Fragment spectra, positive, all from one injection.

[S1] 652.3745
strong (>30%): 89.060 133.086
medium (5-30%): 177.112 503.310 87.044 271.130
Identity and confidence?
C27H58NO16+; most likely C27H54O16 as [M+NH4]+. No structure assigned. Class: Organooxygen compounds. Estimated probability 0.95. It comes off at 2.8 min.
Structure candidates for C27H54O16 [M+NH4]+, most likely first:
OCCOCCOCCOCCOCCOCCOCCOCCOCCOCCOCCOC1OCC(O)C(O)C1O (in silico): 0.13
OCCOCCOCCOCCOCCOCCOCCOCCOCCOCCOCCOC1OC(CO)C(O)C1O (in silico): 0.03
COC(=O)C(O)C(O)COCCOCCOCCOCCOCCOCCOCCOCCOCCOCCOCCO (in silico): 0.03
something else: 0.81
Annotated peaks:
87.044: C4H7O2+
89.060: C4H9O2+
177.112: C8H17O4+
503.310: C25H45NO9+•

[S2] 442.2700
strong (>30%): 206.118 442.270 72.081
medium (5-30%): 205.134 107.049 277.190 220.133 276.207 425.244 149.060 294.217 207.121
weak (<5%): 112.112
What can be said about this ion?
C25H36N3O4+; most likely C25H35N3O4 as [M+H]+. No structure assigned. Estimated probability 0.97. It comes off at 2.9 min.
Structure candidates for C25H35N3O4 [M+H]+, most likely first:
NCCCCN(CCCNC(=O)CCc1ccc(O)cc1)C(=O)CCc1ccc(O)cc1 (in silico): 0.17
O=C(CCc1ccc(O)cc1)NCCCCNCCCNC(=O)CCc1ccc(O)cc1 (in silico): 0.03
something else: 0.80
Annotated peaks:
72.081: C4H10N+
107.049: C7H7O+
112.112: C7H14N+
149.060: C9H9O2+
205.134: C12H17N2O+
206.118: C12H16NO2+
220.133: C13H18NO2+
276.207: C16H26N3O+
277.190: C16H25N2O2+
294.217: C16H28N3O2+
425.244: C25H33N2O4+ loss of NH3
442.270: C25H36N3O4+ (precursor)

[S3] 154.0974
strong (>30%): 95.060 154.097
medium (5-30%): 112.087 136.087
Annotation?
Composition C7H12N3O+; not identified further. Estimated probability 1.00. It comes off at 0.3 min.
Annotated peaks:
95.060: C5H7N2+ loss of C2H5NO
112.087: C5H10N3+ loss of C2H2O
136.087: C7H10N3+ loss of H2O
154.097: C7H12N3O+ (precursor)

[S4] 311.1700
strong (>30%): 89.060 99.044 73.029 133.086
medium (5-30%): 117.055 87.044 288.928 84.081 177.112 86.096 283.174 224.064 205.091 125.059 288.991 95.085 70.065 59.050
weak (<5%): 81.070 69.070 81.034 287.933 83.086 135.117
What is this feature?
C13H27O8+; most likely C13H26O8 as [M+H]+. No structure assigned. Estimated probability 0.91. It comes off at 2.4 min.
Structure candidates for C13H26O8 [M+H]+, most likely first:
O=COCCOCCOCCOCCOCCOCCO: 0.19
something else: 0.81
Annotated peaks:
59.050: C3H7O+
69.070: C5H9+
73.029: C3H5O2+
81.034: C5H5O+
81.070: C6H9+
83.086: C6H11+
87.044: C4H7O2+
89.060: C4H9O2+
95.085: C7H11+
99.044: C5H7O2+
117.055: C5H9O3+
125.059: C7H9O2+
135.117: C10H15+
177.112: C8H17O4+
283.174: C12H27O7+ loss of CO

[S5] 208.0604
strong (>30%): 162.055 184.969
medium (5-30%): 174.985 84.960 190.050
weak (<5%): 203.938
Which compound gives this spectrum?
C10H10NO4+; most likely C10H9NO4 as [M+H]+. No structure assigned. Estimated probability 0.95. It comes off at 1.4 min.
Structure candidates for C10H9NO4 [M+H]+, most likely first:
2-(6-hydroxy-2-oxo-1,3-dihydroindol-3-yl)acetic acid, O=C(O)CC1C(=O)Nc2cc(O)ccc21: 0.15
2-(5-hydroxy-2-oxo-1,3-dihydroindol-3-yl)acetic acid, O=C(O)CC1C(=O)Nc2ccc(O)cc21 (in silico): 0.07
2-(7-hydroxy-2-oxo-1,3-dihydroindol-3-yl)acetic acid, O=C(O)CC1C(=O)Nc2c(O)cccc21: 0.04
something else: 0.74
Annotated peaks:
162.055: C9H8NO2+ loss of CH2O2
190.050: C10H8NO3+ loss of H2O

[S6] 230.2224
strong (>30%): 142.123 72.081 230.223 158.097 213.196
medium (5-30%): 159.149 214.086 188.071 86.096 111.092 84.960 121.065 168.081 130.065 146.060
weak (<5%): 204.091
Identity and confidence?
C12H28N3O+; most likely C12H27N3O as [M+H]+. No structure assigned. Estimated probability 0.97. It comes off at 2.3 min.
Annotated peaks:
72.081: C4H10N+
86.096: C5H12N+
111.092: C6H11N2+
121.065: C8H9O+
142.123: C8H16NO+ loss of C4H12N2
159.149: C8H19N2O+ loss of C4H9N
213.196: C12H25N2O+ loss of NH3
230.223: C12H28N3O+ (precursor)

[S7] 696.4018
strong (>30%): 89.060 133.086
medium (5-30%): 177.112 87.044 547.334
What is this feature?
C29H62NO17+; most likely C29H58O17 as [M+NH4]+. No structure assigned. Estimated probability 0.96. It comes off at 2.9 min.
Structure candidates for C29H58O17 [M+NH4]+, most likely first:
OCCOCCOCCOCCOCCOCCOCCOCCOCCOCCOCCOCCOC1OCC(O)C(O)C1O (in silico): 0.14
OCCOCCOCCOCCOCCOCCOCCOCCOCCOCCOCCOCCOC1OC(CO)C(O)C1O (in silico): 0.04
something else: 0.82
Annotated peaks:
87.044: C4H7O2+
89.060: C4H9O2+
177.112: C8H17O4+
547.334: C24H51O13+

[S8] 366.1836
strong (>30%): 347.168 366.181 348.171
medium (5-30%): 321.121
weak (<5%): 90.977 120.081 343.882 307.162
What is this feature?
No confident match or formula. It comes off at 1.9 min.

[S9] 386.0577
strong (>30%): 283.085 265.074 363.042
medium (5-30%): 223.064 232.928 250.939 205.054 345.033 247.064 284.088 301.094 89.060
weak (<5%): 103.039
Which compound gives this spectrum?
Unassigned. It comes off at 1.6 min.

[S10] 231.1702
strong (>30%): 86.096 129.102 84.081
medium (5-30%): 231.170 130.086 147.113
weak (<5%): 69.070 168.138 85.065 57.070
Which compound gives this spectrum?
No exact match. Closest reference: Lysyl-Isoleucine, CCC(C)C(NC(=O)C(N)CCCCN)C(=O)O ([M+H]+ 260.1969), shifted by -29.0265 (-CH3N). Ion C11H23N2O3+, neutral C11H22N2O3. The link is tentative. It comes off at 0.6 min.
Annotated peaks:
57.070: C4H9+
69.070: C5H9+
84.081: C5H10N+
86.096: C5H12N+
129.102: C6H13N2O+
130.086: C6H12NO2+
147.113: C6H15N2O2+ loss of C5H8O
168.138: C10H18NO+ loss of CH5NO2
231.170: C11H23N2O3+ (precursor)

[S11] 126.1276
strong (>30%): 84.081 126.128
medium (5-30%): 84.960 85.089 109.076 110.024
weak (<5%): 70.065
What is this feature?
Composition C8H16N+; not identified further. Estimated probability 0.96. It comes off at 0.4 min.
Structure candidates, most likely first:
dimethyl-bis(prop-2-enyl)azanium, C=CC[N+](C)(C)CC=C as [M]+: 0.22
1-methyl-1-prop-2-enylpyrrolidin-1-ium, C=CC[N+]1(C)CCCC1 as [M]+: 0.09
1-prop-2-enylpiperidine, C=CCN1CCCCC1 as [M+H]+: 0.04
something else: 0.65
Annotated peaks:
70.065: C4H8N+ loss of C4H8
84.081: C5H10N+ loss of C3H6
126.128: C8H16N+ (precursor)

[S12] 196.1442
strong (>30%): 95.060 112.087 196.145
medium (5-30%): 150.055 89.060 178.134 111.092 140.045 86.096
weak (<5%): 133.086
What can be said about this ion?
C10H18N3O+; most likely C10H17N3O as [M+H]+. No structure assigned. Class: Fatty Acyls. Estimated probability 0.95. It comes off at 0.7 min.
Annotated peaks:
86.096: C5H12N+
95.060: C5H7N2+
111.092: C6H11N2+ loss of C4H7NO
112.087: C5H10N3+ loss of C5H8O
178.134: C10H16N3+ loss of H2O
196.145: C10H18N3O+ (precursor)

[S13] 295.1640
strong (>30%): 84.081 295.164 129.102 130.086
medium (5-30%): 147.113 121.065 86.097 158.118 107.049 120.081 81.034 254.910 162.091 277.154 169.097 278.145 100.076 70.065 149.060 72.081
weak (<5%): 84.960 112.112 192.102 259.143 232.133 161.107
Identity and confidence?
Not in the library, but it fragments like a known compound (NCCCCC(NC(=O)Cc1ccccc1)C(=O)O) offset by +30.0106 = +CH2O. That gives C15H22N2O4 ([M+H]+). The formula is firmer than the structure. It comes off at 0.7 min.
Annotated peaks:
84.081: C5H10N+
121.065: C8H9O+
129.102: C6H13N2O+
130.086: C6H12NO2+
147.113: C6H15N2O2+
232.133: C14H18NO2+ loss of CH5NO2
259.143: C15H19N2O2+ loss of 2 H2O
277.154: C15H21N2O3+ loss of H2O
295.164: C15H23N2O4+ (precursor)

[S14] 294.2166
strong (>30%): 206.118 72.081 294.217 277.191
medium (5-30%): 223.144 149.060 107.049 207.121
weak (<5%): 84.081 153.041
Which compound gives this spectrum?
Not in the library, but it fragments like a known compound (NCCCCNCCCNC(=O)C=Cc1ccccc1) offset by +18.0106 = +H2O. That gives C16H28N3O2+. Likely change: water added: a hydrated form, or a less dehydrated ion of the same compound. The scaffold is a hypothesis. It comes off at 2.3 min.
Annotated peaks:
72.081: C4H10N+
149.060: C9H9O2+
206.118: C12H16NO2+ loss of C4H12N2
223.144: C12H19N2O2+ loss of C4H9N
277.191: C16H25N2O2+ loss of NH3
294.217: C16H28N3O2+ (precursor)

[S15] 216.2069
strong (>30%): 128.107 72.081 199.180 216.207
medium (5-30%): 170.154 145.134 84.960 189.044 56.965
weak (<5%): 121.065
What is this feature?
C11H26N3O+; most likely C11H25N3O as [M+H]+. No structure assigned. Estimated probability 0.97. It comes off at 0.8 min.
Structure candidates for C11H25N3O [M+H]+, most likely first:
CCCC(=O)NCCCNCCCCN (in silico): 0.11
N-[3-(4-aminobutylamino)propyl]-2-methylpropanamide, CC(C)C(=O)NCCCNCCCCN (in silico): 0.04
something else: 0.85
Annotated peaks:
72.081: C4H10N+
128.107: C7H14NO+ loss of C4H12N2
145.134: C7H17N2O+ loss of C4H9N
170.154: C10H20NO+ loss of CH6N2
199.180: C11H23N2O+ loss of NH3
216.207: C11H26N3O+ (precursor)

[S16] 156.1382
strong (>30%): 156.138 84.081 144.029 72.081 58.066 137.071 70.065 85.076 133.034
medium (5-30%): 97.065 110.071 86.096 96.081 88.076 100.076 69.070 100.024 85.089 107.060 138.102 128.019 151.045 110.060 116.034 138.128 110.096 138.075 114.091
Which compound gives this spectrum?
Composition C9H18NO+; not identified further. Estimated probability 0.95. It comes off at 0.4 min.
Annotated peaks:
58.066: C3H8N+ loss of C6H10O
69.070: C5H9+ loss of C4H9NO
70.065: C4H8N+ loss of C5H10O
72.081: C4H10N+ loss of C5H8O
84.081: C5H10N+ loss of C4H8O
86.096: C5H12N+ loss of C4H6O
88.076: C4H10NO+ loss of C5H8
96.081: C6H10N+ loss of C3H8O
97.065: C6H9O+ loss of C3H9N
100.076: C5H10NO+ loss of C4H8
110.096: C7H12N+ loss of C2H6O
114.091: C6H12NO+ loss of C3H6
138.128: C9H16N+ loss of H2O
156.138: C9H18NO+ (precursor)

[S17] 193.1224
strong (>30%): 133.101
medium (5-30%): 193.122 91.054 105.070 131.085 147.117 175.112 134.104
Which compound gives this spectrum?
Composition C12H17O2+; not identified further. Estimated probability 1.00. It comes off at 2.4 min.
Structure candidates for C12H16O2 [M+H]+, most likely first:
CC(=O)OC1CC2CC1C1CC=CC21: 0.22
C=C(C)C1C=CC2(C)OC(=O)CC2C1: 0.06
something else: 0.72
Annotated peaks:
91.054: C7H7+
105.070: C8H9+ loss of C4H8O2
131.085: C10H11+ loss of C2H6O2
147.117: C11H15+ loss of CH2O2
175.112: C12H15O+ loss of H2O
193.122: C12H17O2+ (precursor)

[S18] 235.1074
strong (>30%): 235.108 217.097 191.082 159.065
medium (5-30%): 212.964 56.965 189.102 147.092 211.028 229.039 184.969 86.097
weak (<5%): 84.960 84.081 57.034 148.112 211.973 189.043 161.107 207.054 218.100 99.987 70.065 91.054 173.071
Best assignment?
C12H15N2O3+; most likely C12H14N2O3 as [M+H]+. No structure assigned. Estimated probability 0.91. It comes off at 2.9 min.
Structure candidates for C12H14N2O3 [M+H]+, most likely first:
4-(2-hydroxyethyl)-6,7-dimethyl-1H-quinoxaline-2,3-dione, Cc1cc2[nH]c(=O)c(=O)n(CCO)c2cc1C: 0.32
something else: 0.68
Annotated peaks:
57.034: C3H5O+
70.065: C4H8N+
84.081: C5H10N+
91.054: C7H7+
147.092: C9H11N2+ loss of C3H4O3
148.112: C10H14N+ loss of C2HNO3
161.107: C10H13N2+ loss of C2H2O3
173.071: C10H9N2O+ loss of C2H6O2
189.102: C11H13N2O+ loss of CH2O2
191.082: C10H11N2O2+ loss of C2H4O
217.097: C12H13N2O2+ loss of H2O
235.108: C12H15N2O3+ (precursor)

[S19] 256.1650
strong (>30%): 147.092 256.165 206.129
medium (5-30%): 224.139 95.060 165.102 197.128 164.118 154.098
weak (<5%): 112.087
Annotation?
C12H22N3O3+; most likely C12H21N3O3 as [M+H]+. No structure assigned. Estimated probability 0.82. It comes off at 0.4 min.
Annotated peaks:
95.060: C5H7N2+
112.087: C5H10N3+
147.092: C9H11N2+
154.098: C7H12N3O+
164.118: C9H14N3+ loss of C3H8O3
165.102: C9H13N2O+ loss of C3H9NO2
197.128: C10H17N2O2+ loss of C2H5NO
206.129: C11H16N3O+ loss of CH6O2
224.139: C11H18N3O2+ loss of CH4O
256.165: C12H22N3O3+ (precursor)

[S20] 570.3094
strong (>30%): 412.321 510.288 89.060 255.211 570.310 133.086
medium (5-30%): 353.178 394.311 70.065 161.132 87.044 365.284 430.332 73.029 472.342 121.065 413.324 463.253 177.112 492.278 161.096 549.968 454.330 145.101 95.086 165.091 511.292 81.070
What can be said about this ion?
C29H48NO8S+; most likely C29H47NO8S as [M+H]+. No structure assigned. Estimated probability 0.91. It comes off at 4.2 min.
Annotated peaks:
70.065: C4H8N+
73.029: C3H5O2+
81.070: C6H9+
87.044: C4H7O2+
95.086: C7H11+
121.065: C8H9O+
145.101: C11H13+
161.096: C11H13O+
161.132: C12H17+
165.091: C10H13O2+
255.211: C19H27+
353.178: C19H29O4S+
365.284: C26H37O+
394.311: C27H40NO+
412.321: C27H42NO2+
430.332: C27H44NO3+
463.253: C26H39O5S+
472.342: C29H46NO4+ loss of H2O4S
492.278: C27H42NO5S+ loss of C2H6O3
510.288: C27H44NO6S+ loss of C2H4O2
570.310: C29H48NO8S+ (precursor)

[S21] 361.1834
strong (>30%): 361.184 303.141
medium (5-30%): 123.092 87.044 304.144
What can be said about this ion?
C15H30NaO8+; most likely C15H30O8 as [M+Na]+. No structure assigned. This ion alone may not settle the call. Estimated probability 0.91. It comes off at 2.3 min.
Annotated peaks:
87.044: C4H7O2+
303.141: C12H24NaO7+ loss of C3H6O
361.184: C15H30NaO8+ (precursor)

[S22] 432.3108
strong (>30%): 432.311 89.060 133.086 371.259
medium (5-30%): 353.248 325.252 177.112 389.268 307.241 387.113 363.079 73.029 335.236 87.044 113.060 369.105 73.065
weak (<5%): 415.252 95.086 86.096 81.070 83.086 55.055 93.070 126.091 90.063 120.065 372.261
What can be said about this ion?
Composition C26H42NO4+; not identified further. Estimated probability 0.90. It comes off at 4.2 min.
Annotated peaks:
55.055: C4H7+
73.029: C3H5O2+
73.065: C4H9O+
81.070: C6H9+
83.086: C6H11+
86.096: C5H12N+
87.044: C4H7O2+
93.070: C7H9+
95.086: C7H11+
113.060: C6H9O2+
120.065: C4H10NO3+
126.091: C7H12NO+
307.241: C23H31+
325.252: C23H33O+
335.236: C24H31O+ loss of C2H11NO3
353.248: C24H33O2+ loss of C2H9NO2
371.259: C24H35O3+ loss of C2H7NO
389.268: C24H37O4+ loss of C2H5N
432.311: C26H42NO4+ (precursor)

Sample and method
Sample origin: Homo sapiens
MS platform: Q Exactive
Study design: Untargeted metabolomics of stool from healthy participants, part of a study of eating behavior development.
This injection: extract: ethanol-water (9:1); method: C18 RP-UHPLC, Q Exactive, positive mode; clinical group: healthy; material: stool
Study: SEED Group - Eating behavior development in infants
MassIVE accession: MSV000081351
